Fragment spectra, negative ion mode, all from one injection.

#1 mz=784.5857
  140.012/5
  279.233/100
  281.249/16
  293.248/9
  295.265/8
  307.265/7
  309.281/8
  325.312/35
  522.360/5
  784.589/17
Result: PE 18:2_21:0, C44H84NO8P, [M-H]-; phosphatidylethanolamine by its class-specific fragments. Chain lengths come from the fragments; sn-positions and double-bond positions are open. Elutes at 1011 s. Collision energy 30.
Annotated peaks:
  m/z 784.589 C44H83NO8P- (precursor)
  m/z 307.265 C20H35O2-
  m/z 295.265 C19H35O2-
  m/z 293.248 C19H33O2-
  m/z 281.249 C18H33O2-
  m/z 279.233 C18H31O2-
  m/z 140.012 C2H7NO4P-

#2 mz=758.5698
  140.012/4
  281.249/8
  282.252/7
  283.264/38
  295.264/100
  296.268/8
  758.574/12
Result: Fragments are those of a phosphatidylethanolamine. Mass fits PE 18:0_19:1, C42H82NO8P, as [M-H]-. Chain lengths come from the fragments; sn-positions and double-bond positions are open. Elutes at 1003 s. Collision energy 30.
Annotated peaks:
  m/z 758.574 C42H81NO8P- (precursor)
  m/z 295.264 C19H35O2-
  m/z 283.264 C18H35O2-
  m/z 281.249 C18H33O2-
  m/z 140.012 C2H7NO4P-

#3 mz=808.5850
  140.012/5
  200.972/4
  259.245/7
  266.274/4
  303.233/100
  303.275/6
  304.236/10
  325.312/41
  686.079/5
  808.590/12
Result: [M-H]- of PE 20:4_21:0, C46H84NO8P (rule-based lipid annotation). Elutes at 1004 s. Collision energy 30.
Annotated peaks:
  m/z 808.590 C46H83NO8P- (precursor)
  m/z 325.312 C21H41O2-
  m/z 303.233 C20H31O2-
  m/z 140.012 C2H7NO4P-

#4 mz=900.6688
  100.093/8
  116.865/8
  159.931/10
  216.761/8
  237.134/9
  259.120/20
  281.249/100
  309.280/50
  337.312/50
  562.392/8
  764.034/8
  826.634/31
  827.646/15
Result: Lipid: PC 40:2 (C48H92NO8P, [M+CH3COO]-). Only the total of carbons and double bonds is known. Elutes at 1005 s. Collision energy 30.
Annotated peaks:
  m/z 826.634 C47H89NO8P- loss of C3H6O2
  m/z 337.312 C22H41O2-
  m/z 309.280 C20H37O2-
  m/z 281.249 C18H33O2-
  m/z 237.134 C10H21O6-

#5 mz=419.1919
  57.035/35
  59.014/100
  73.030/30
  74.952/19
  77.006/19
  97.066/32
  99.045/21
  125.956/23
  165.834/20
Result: Ion formula C19H31O10-; adduct and structure open. (p = 0.98). Elutes at 1006 s. Collision energy 30.
Annotated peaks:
  m/z 99.045 C5H7O2-
  m/z 97.066 C6H9O-
  m/z 73.030 C3H5O2-
  m/z 59.014 C2H3O2-
  m/z 57.035 C3H5O-

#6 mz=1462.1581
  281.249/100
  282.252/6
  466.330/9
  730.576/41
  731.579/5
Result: Ion formula C82H163N2O14P2-; adduct and structure open. This ion alone may not settle the call. (p = 0.98). Elutes at 1008 s. Collision energy 30.
Annotated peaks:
  m/z 466.330 C23H49NO6P-
  m/z 281.249 C18H33O2-

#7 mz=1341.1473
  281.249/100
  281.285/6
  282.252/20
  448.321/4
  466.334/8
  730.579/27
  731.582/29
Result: Unassigned. Elutes at 1010 s. Collision energy 30.

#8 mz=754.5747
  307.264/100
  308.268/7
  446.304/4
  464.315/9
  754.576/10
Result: Ion formula C43H81NO7P-; adduct and structure open. (p = 1.00). Elutes at 1007 s. Collision energy 30.
Annotated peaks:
  m/z 754.576 C43H81NO7P- (precursor)
  m/z 464.315 C23H47NO6P-
  m/z 446.304 C23H45NO5P-
  m/z 307.264 C20H35O2-

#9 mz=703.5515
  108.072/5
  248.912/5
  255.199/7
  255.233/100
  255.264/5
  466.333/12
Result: No confident match or formula. Elutes at 1009 s. Collision energy 30.

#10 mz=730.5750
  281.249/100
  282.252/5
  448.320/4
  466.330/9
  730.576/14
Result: C41H81NO7P-; most likely C41H82NO7P as [M-H]-. No structure assigned. Likely class: Glycerophospholipids. (p = 0.99). Elutes at 1012 s. Collision energy 30.
Annotated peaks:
  m/z 730.576 C41H81NO7P- (precursor)
  m/z 466.330 C23H49NO6P-
  m/z 448.320 C23H47NO5P-
  m/z 281.249 C18H33O2-

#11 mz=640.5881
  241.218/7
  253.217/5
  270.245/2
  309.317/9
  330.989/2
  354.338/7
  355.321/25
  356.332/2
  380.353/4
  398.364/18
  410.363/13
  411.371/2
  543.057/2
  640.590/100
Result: Ion formula C39H78NO5-; adduct and structure open. (p = 1.00). Elutes at 1008 s. Collision energy 30.
Annotated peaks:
  m/z 640.590 C39H78NO5- (precursor)
  m/z 410.363 C25H48NO3-
  m/z 398.364 C24H48NO3-
  m/z 380.353 C24H46NO2-
  m/z 355.321 C22H43O3-
  m/z 354.338 C22H44NO2-
  m/z 309.317 C21H41O-
  m/z 270.245 C16H32NO2-
  m/z 253.217 C16H29O2-
  m/z 241.218 C15H29O2-

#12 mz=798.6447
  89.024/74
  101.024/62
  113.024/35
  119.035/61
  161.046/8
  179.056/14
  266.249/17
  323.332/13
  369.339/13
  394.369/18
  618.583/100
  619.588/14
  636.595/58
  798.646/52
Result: Lipid HexCer 40:1;O3 (C46H89NO9, [M-H]-); chains and positions are not fixed. (p = 0.92). Elutes at 1006 s. Collision energy 30.
Annotated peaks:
  m/z 798.646 C46H88NO9- (precursor)
  m/z 636.595 C40H78NO4- loss of C6H10O5
  m/z 618.583 C40H76NO3- loss of C6H12O6
  m/z 394.369 C25H48NO2-
  m/z 323.332 C22H43O-
  m/z 266.249 C17H32NO-
  m/z 179.056 C6H11O6-
  m/z 161.046 C6H9O5-
  m/z 119.035 C4H7O4-
  m/z 113.024 C5H5O3-
  m/z 101.024 C4H5O3-
  m/z 89.024 C3H5O3-

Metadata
Species: Caenorhabditis elegans
Instrument: Thermo Orbitrap ID-X Tribrid
Material: whole worms (day 1 adults)
Genotype: wild type
Time: day 1 adult
Medium: NGM plates with OP50, 51 mM NaCl
Method: negative mode lipidomics, C18
Sample: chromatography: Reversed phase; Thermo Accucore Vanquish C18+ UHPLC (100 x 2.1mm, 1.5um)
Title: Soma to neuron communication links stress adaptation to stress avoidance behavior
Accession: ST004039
